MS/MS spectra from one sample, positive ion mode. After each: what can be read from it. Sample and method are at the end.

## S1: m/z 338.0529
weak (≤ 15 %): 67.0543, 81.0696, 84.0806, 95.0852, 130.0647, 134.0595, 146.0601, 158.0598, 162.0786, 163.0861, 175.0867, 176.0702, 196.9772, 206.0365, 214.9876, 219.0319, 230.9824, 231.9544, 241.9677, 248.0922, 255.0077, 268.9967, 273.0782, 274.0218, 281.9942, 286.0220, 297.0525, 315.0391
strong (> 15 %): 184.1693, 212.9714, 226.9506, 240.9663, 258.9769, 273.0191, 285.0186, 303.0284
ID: Not annotated. Retention 0.9 min.

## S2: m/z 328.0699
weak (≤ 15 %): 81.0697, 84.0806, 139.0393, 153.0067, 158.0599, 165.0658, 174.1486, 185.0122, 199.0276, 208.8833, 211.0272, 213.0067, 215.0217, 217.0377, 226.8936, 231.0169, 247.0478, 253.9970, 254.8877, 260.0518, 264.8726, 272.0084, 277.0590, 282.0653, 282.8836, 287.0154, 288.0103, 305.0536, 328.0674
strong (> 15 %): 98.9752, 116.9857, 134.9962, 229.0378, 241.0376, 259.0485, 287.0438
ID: Not annotated. Retention 0.9 min.

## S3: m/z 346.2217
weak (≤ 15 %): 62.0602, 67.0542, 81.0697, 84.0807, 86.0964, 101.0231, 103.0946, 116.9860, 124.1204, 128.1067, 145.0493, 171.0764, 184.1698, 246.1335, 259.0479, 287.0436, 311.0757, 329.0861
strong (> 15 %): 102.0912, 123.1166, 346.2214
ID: Likely formula C17H31NO6 ([M+H]+, ion C17H32NO6+). Retention 0.9 min.
Fragment ions: 62.0602 C2H8NO+ | 81.0697 C6H9+ | 102.0912 C5H12NO+ | 123.1166 C9H15+ | 145.0493 C6H9O4+ | 346.2214 C17H32NO6+ precursor
Ranked candidates for C17H31NO6 [M+H]+: 16% CC1(C)CC(OC(=O)CCC(=O)OCCO)CC(C)(C)N1CCO (in silico) | 5% CC1(C)CC(OCCOC(=O)CCC(=O)O)CC(C)(C)N1CCO (in silico) | 79% not listed

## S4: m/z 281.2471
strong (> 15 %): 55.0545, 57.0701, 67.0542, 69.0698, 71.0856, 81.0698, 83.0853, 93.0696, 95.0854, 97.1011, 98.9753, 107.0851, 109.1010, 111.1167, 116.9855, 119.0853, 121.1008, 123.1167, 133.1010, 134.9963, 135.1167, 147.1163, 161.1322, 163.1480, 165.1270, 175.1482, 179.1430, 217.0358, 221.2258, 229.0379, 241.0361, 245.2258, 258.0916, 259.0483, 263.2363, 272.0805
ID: Ion formula C18H33O2+; adduct and structure open. Retention 0.9 min.
Fragment ions: 55.0545 C4H7+ | 57.0701 C4H9+ | 67.0542 C5H7+ | 69.0698 C5H9+ | 71.0856 C5H11+ | 81.0698 C6H9+ | 83.0853 C6H11+ | 93.0696 C7H9+ | 95.0854 C7H11+ | 97.1011 C7H13+ | 107.0851 C8H11+ | 109.1010 C8H13+ | 111.1167 C8H15+ | 119.0853 C9H11+ | 121.1008 C9H13+ | 123.1167 C9H15+ | 133.1010 C10H13+ | 135.1167 C10H15+ | 147.1163 C11H15+ | 163.1480 C12H19+ | 165.1270 C11H17O+ | 179.1430 C12H19O+ | 221.2258 C16H29+ (loss of C2H4O2) | 245.2258 C18H29+ (loss of 2 H2O) | 263.2363 C18H31O+ (loss of H2O)

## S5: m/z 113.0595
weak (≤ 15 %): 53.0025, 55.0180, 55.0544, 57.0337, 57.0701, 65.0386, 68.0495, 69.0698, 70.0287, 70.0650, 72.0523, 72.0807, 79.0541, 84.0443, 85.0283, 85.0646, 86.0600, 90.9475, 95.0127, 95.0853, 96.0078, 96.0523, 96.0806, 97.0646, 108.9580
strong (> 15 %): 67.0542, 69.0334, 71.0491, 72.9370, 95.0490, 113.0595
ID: Ion formula C6H9O2+; adduct and structure open. Retention 0.9 min.
Fragment ions: 57.0337 C3H5O+ (loss of C3H4O) | 67.0542 C5H7+ (loss of CH2O2) | 69.0334 C4H5O+ (loss of C2H4O) | 69.0698 C5H9+ (loss of CO2) | 71.0491 C4H7O+ (loss of C2H2O) | 85.0283 C4H5O2+ (loss of C2H4) | 85.0646 C5H9O+ (loss of CO) | 95.0490 C6H7O+ (loss of H2O) | 113.0595 C6H9O2+ precursor

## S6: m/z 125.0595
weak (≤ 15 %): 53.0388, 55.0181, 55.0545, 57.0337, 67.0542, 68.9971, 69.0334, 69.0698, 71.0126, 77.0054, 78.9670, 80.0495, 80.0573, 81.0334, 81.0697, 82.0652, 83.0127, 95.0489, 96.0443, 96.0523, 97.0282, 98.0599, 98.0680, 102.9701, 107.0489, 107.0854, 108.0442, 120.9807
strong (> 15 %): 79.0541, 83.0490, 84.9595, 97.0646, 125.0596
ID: Ion formula C7H9O2+; adduct and structure open. Retention 0.9 min.
Fragment ions: 55.0181 C3H3O+ (loss of C4H6O) | 55.0545 C4H7+ (loss of C3H2O2) | 67.0542 C5H7+ (loss of C2H2O2) | 69.0334 C4H5O+ (loss of C3H4O) | 69.0698 C5H9+ (loss of C2O2) | 79.0541 C6H7+ (loss of CH2O2) | 81.0334 C5H5O+ (loss of C2H4O) | 81.0697 C6H9+ (loss of CO2) | 83.0490 C5H7O+ (loss of C2H2O) | 95.0489 C6H7O+ (loss of CH2O) | 97.0282 C5H5O2+ (loss of C2H4) | 97.0646 C6H9O+ (loss of CO) | 107.0489 C7H7O+ (loss of H2O) | 125.0596 C7H9O2+ precursor

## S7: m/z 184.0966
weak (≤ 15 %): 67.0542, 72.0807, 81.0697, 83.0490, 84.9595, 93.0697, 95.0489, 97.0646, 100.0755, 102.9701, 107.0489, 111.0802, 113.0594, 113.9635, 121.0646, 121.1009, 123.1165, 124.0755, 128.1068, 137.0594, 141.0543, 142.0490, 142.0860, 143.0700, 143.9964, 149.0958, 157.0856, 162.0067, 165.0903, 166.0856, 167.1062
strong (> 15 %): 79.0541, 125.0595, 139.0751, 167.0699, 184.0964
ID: Ion formula C9H14NO3+; adduct and structure open. Retention 0.9 min.
Fragment ions: 67.0542 C5H7+ | 72.0807 C4H10N+ | 79.0541 C6H7+ | 81.0697 C6H9+ | 83.0490 C5H7O+ | 93.0697 C7H9+ (loss of C2H5NO3) | 95.0489 C6H7O+ (loss of C3H7NO2) | 97.0646 C6H9O+ (loss of C3H5NO2) | 100.0755 C5H10NO+ (loss of C4H4O2) | 107.0489 C7H7O+ (loss of C2H7NO2) | 111.0802 C7H11O+ (loss of C2H3NO2) | 113.0594 C6H9O2+ (loss of C3H5NO) | 121.0646 C8H9O+ (loss of CH5NO2) | 124.0755 C7H10NO+ (loss of C2H4O2) | 125.0595 C7H9O2+ (loss of C2H5NO) | 128.1068 C7H14NO+ (loss of C2O2) | 137.0594 C8H9O2+ (loss of CH5NO) | 139.0751 C8H11O2+ (loss of CH3NO) | 141.0543 C7H9O3+ (loss of C2H5N) | 142.0490 C6H8NO3+ (loss of C3H6) | 142.0860 C7H12NO2+ (loss of C2H2O) | 143.0700 C7H11O3+ (loss of C2H3N) | 157.0856 C8H13O3+ (loss of HCN) | 166.0856 C9H12NO2+ (loss of H2O) | 167.0699 C9H11O3+ (loss of NH3) | 184.0964 C9H14NO3+ precursor

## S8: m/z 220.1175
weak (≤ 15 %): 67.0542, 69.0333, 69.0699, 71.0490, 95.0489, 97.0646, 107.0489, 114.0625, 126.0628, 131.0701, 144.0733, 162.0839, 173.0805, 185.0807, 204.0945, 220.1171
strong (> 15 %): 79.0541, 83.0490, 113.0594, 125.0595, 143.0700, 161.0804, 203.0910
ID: Ion formula C9H18NO5+; adduct and structure open. Retention 0.9 min.
Fragment ions: 71.0490 C4H7O+ | 79.0541 C6H7+ | 83.0490 C5H7O+ | 97.0646 C6H9O+ | 107.0489 C7H7O+ | 113.0594 C6H9O2+ | 125.0595 C7H9O2+ (loss of C2H9NO3) | 131.0701 C6H11O3+ (loss of C3H7NO2) | 143.0700 C7H11O3+ (loss of C2H7NO2) | 161.0804 C7H13O4+ (loss of C2H5NO) | 173.0805 C8H13O4+ (loss of CH5NO) | 185.0807 C9H13O4+ (loss of H2O + NH3) | 203.0910 C9H15O5+ (loss of NH3) | 220.1171 C9H18NO5+ precursor

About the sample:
Study organism: Alternaria
Mass spectrometer: Q Exactive
Study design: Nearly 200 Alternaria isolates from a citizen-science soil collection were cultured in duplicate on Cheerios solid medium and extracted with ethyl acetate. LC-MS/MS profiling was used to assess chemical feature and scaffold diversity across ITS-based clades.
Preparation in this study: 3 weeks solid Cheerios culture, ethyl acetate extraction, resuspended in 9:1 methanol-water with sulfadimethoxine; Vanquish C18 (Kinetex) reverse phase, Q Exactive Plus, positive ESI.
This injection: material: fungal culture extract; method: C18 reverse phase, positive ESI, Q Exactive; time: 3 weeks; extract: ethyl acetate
Study: Chemical and Genetic Fungal Diversity
